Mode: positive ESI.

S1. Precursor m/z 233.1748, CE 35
MAJOR (>10%): 57.034 [C3H5O+]; 59.050 [C3H7O+]. MINOR (<10%): 60.066; 74.971; 81.070 [C6H9+]; 189.832; 208.250.
Interpretation: Ion formula C12H25O4+; adduct and structure open. Retention time: 5.5 min.
Chance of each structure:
- C=CCOCC(C)OCC(C)OCC(C)O as [M+H]+, p=5%
- Tetrapropylene glycol, CC(O)COC(C)COC(C)COC(C)CO as [M+H-H2O]+, p=5%
- something else, p=90%

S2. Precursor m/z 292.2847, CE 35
MAJOR (>10%): 57.070 [C4H9+]; 59.050 [C3H7O+]; 71.086 [C5H11+]; 85.102 [C6H13+]; 117.092 [C6H13O2+]. MINOR (<10%): 57.034; 69.070; 83.086; 99.117; 117.087; 135.102 [C6H15O3+]; 238.103; 274.776.
Interpretation: Ion C16H38NO3+, likely [M+NH4]+ of C16H34O3; structure open. Retention time: 5.5 min.

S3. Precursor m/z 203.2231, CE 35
MAJOR (>10%): 58.065 [C3H8N+]; 84.081 [C5H10N+]; 112.113; 129.139 [C7H17N2+ (loss of C3H10N2)]. MINOR (<10%): 72.081 [C4H10N+]; 89.014; 95.904; 98.080; 203.224 [C10H27N4+ (precursor)].
Interpretation: Spermine, C10H26N4, [M+H]+, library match (level 2). SMILES NCCCNCCCCNCCCN. Retention time: 5.5 min.

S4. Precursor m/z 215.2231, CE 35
MAJOR (>10%): 70.066 [C4H8N+]; 84.081 [C5H10N+]; 112.112 [C7H14N+]; 129.139 [C7H17N2+ (loss of C4H10N2)]. MINOR (<10%): 58.065 [C3H8N+]; 98.097 [C6H12N+]; 114.893; 127.123 [C7H15N2+ (loss of C4H12N2)]; 141.139 [C8H17N2+ (loss of C3H10N2)]; 194.181; 215.224 [C11H27N4+ (precursor)].
Interpretation: Ion C11H27N4+, likely [M+H]+ of C11H26N4; structure open. Retention time: 5.6 min.
Chance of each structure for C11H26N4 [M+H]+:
- C=NCCCNCCCCNCCCN, p=23%
- 1,4,8,12-tetrazacyclopentadecane, C1CNCCCNCCNCCCNC1, p=6%
- 1,4,7,11-tetrazacyclopentadecane, C1CCNCCNCCNCCCNC1, p=4%
- something else, p=67%

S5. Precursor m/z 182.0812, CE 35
MAJOR (>10%): 91.055 [C7H7+ (loss of C2H5NO3)]; 95.050 [C6H7O+ (loss of C3H5NO2)]; 98.976; 119.050 [C8H7O+ (loss of CH5NO2)]; 123.045 [C7H7O2+ (loss of C2H5NO)]; 136.076 [C8H10NO+ (loss of CH2O2)]; 147.045 [C9H7O2+ (loss of H2O + NH3)]; 165.055 [C9H9O3+ (loss of NH3)]. MINOR (<10%): 56.965; 77.039; 99.979; 107.049 [C7H7O+ (loss of C2H5NO2)]; 116.986; 118.066 [C8H8N+ (loss of CH2O2 + H2O)]; 178.055.
Interpretation: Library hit: Tyrosine; C9H11NO3; [M+H]+; NC(Cc1ccc(O)cc1)C(=O)O. Retention time: 5.6 min.

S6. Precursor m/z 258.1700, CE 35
MAJOR (>10%): 58.066 [C3H8N+]; 81.070 [C6H9+]; 123.117 [C9H15+]; 258.171 [C13H24NO4+ (precursor)]. MINOR (<10%): 57.070; 67.054; 84.081 [C5H10N+]; 95.086; 140.144.
Interpretation: Ion formula C13H24NO4+; adduct and structure open. Retention time: 5.6 min.

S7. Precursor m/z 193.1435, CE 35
MAJOR (>10%): 59.050 [C3H7O+]. MINOR (<10%): 50.948; 57.034 [C3H5O+]; 86.091; 89.122; 112.124; 115.997; 141.872; 172.073; 173.211.
Interpretation: Ion formula C9H21O4+; adduct and structure open. Retention time: 5.6 min.
Chance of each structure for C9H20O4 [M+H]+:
- 2-[2-(2-hydroxypropoxy)propoxy]propan-1-ol, CC(O)COC(C)COC(C)CO, p=20%
- CC(CO)OCCCOCCCO (in silico), p=4%
- something else, p=76%

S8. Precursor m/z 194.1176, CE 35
MAJOR (>10%): 58.065 [C3H8N+]; 59.049 [C3H7O+]; 107.050 [C7H7O+ (loss of C4H9NO)]; 135.045 [C8H7O2+ (loss of C3H9N)]; 194.118 [C11H16NO2+ (precursor)]. MINOR (<10%): 52.010; 90.097; 96.915; 99.114; 142.121; 149.060 [C9H9O2+ (loss of C2H7N)].
Interpretation: Ion formula C11H16NO2+; adduct and structure open. Retention time: 5.6 min.

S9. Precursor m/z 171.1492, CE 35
MAJOR (>10%): 55.055 [C4H7+]; 72.045 [C3H6NO+ (loss of C6H13N)]; 89.071 [C3H9N2O+ (loss of C6H10)]; 103.984; 112.896; 113.906; 171.150 [C9H19N2O+ (precursor)].
Interpretation: Ion C9H19N2O+, likely [M+H]+ of C9H18N2O; structure open. Retention time: 5.6 min.
Chance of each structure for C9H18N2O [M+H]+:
- 3-Cyclohexyl-1,1-dimethylurea, CN(C)C(=O)NC1CCCCC1, p=19%
- something else, p=81%

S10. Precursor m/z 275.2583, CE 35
MAJOR (>10%): 57.070 [C4H9+]; 59.050 [C3H7O+]; 71.086 [C5H11+]; 85.102 [C6H13+]. MINOR (<10%): 69.070 [C5H9+]; 75.106; 80.052; 83.086 [C6H11+]; 117.092 [C6H13O2+]; 215.825; 244.230.
Interpretation: Ion C16H35O3+, likely [M+H]+ of C16H34O3; structure open. Retention time: 5.6 min.
Chance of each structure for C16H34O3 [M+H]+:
- 1-(1-decoxypropan-2-yloxy)propan-2-ol, CCCCCCCCCCOCC(C)OCC(C)O, p=11%
- CC(C)CCCC(C)CCOCC(C)OCC(C)O (in silico), p=8%
- something else, p=81%

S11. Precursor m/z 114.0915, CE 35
MAJOR (>10%): 69.070 [C5H9+ (loss of CH3NO)]; 79.055 [C6H7+ (loss of H2O + NH3)]; 114.092 [C6H12NO+ (precursor)]. MINOR (<10%): 55.018 [C3H3O+ (loss of C3H9N)]; 55.054 [C4H7+ (loss of C2H5NO)]; 67.055 [C5H7+ (loss of CH5NO)]; 72.081 [C4H10N+ (loss of C2H2O)]; 95.050; 96.081 [C6H10N+ (loss of H2O)]; 97.065 [C6H9O+ (loss of NH3)].
Interpretation: Ion formula C6H12NO+; adduct and structure open. Retention time: 5.6 min.

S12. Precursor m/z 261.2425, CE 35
MAJOR (>10%): 57.070 [C4H9+]; 59.050 [C3H7O+]; 71.086 [C5H11+]; 85.102 [C6H13+]; 103.076 [C5H11O2+]; 112.896. MINOR (<10%): 93.877; 94.930; 121.086.
Interpretation: Ion C15H33O3+, likely [M+H]+ of C15H32O3; structure open. Retention time: 5.6 min.
Chance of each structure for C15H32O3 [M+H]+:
- 1-[2-(2-methoxyethoxy)ethoxy]decane, CCCCCCCCCCOCCOCCOC, p=45%
- something else, p=55%

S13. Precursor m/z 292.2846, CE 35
MAJOR (>10%): 57.070 [C4H9+]; 59.050 [C3H7O+]; 71.086 [C5H11+]; 85.102 [C6H13+]; 117.092 [C6H13O2+]. MINOR (<10%): 57.034; 69.070 [C5H9+]; 83.086; 94.930; 99.117; 114.893; 135.102 [C6H15O3+]; 160.178; 190.892.
Interpretation: Ion C16H38NO3+, likely [M+NH4]+ of C16H34O3; structure open. Retention time: 5.6 min.

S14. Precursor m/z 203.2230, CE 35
MAJOR (>10%): 58.066 [C3H8N+]; 84.081 [C5H10N+]; 112.113; 129.139 [C7H17N2+ (loss of C3H10N2)]. MINOR (<10%): 56.933; 70.065 [C4H8N+]; 72.081 [C4H10N+]; 114.092; 140.118; 143.829; 203.224 [C10H27N4+ (precursor)].
Interpretation: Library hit: Spermine; C10H26N4; [M+H]+; NCCCNCCCCNCCCN. Retention time: 5.6 min.

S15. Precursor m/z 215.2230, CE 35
MAJOR (>10%): 84.081 [C5H10N+]; 112.113 [C7H14N+]; 129.139 [C7H17N2+ (loss of C4H10N2)]. MINOR (<10%): 56.926; 58.065 [C3H8N+]; 65.900; 98.097 [C6H12N+]; 110.097; 114.894; 127.123 [C7H15N2+ (loss of C4H12N2)]; 141.139 [C8H17N2+ (loss of C3H10N2)]; 149.975; 149.992; 150.000; 160.151; 201.867; 215.224 [C11H27N4+ (precursor)].
Interpretation: Ion C11H27N4+, likely [M+H]+ of C11H26N4; structure open. Retention time: 5.6 min.
Chance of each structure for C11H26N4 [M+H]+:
- C=NCCCNCCCCNCCCN, p=23%
- 1,4,8,12-tetrazacyclopentadecane, C1CNCCCNCCNCCCNC1, p=6%
- 1,4,7,11-tetrazacyclopentadecane, C1CCNCCNCCNCCCNC1, p=4%
- something else, p=67%

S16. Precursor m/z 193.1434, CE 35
MAJOR (>10%): 59.050 [C3H7O+]. MINOR (<10%): 98.999; 106.067; 109.055.
Interpretation: Ion formula C9H21O4+; adduct and structure open. Retention time: 5.7 min.

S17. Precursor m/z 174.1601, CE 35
MAJOR (>10%): 58.065 [C3H8N+]; 100.076 [C5H10NO+ (loss of C3H10N2)]; 174.161 [C8H20N3O+ (precursor)]. MINOR (<10%): 100.948; 157.134 [C8H17N2O+ (loss of NH3)]; 162.869.
Interpretation: Ion C8H20N3O+, likely [M+H]+ of C8H19N3O; structure open. Likely class: Carboxylic acids and derivatives. Retention time: 5.7 min.

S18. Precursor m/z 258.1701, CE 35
MAJOR (>10%): 58.066 [C3H8N+]; 81.070 [C6H9+]; 123.117 [C9H15+]; 258.171 [C13H24NO4+ (precursor)]. MINOR (<10%): 84.081 [C5H10N+]; 108.902; 111.112; 132.006; 155.856; 166.869; 179.048.
Interpretation: Ion C13H24NO4+, likely [M+H]+ of C13H23NO4; structure open. Retention time: 5.7 min.
Chance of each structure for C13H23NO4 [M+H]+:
- 4-oxo-4-(2,2,6,6-tetramethylpiperidin-4-yl)oxybutanoic acid, CC1(C)CC(OC(=O)CCC(=O)O)CC(C)(C)N1, p=22%
- COC(=O)CC(=O)OC1CC(C)(C)NC(C)(C)C1, p=7%
- something else, p=71%

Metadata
Organism: Vibrio cholerae
Acquired on: Thermo Fusion Orbitrap
Sample: material: bacterial cells; method: hilic pos; strain: N16961 background; factor: mutanat; sample source: Bacterial origin
Title: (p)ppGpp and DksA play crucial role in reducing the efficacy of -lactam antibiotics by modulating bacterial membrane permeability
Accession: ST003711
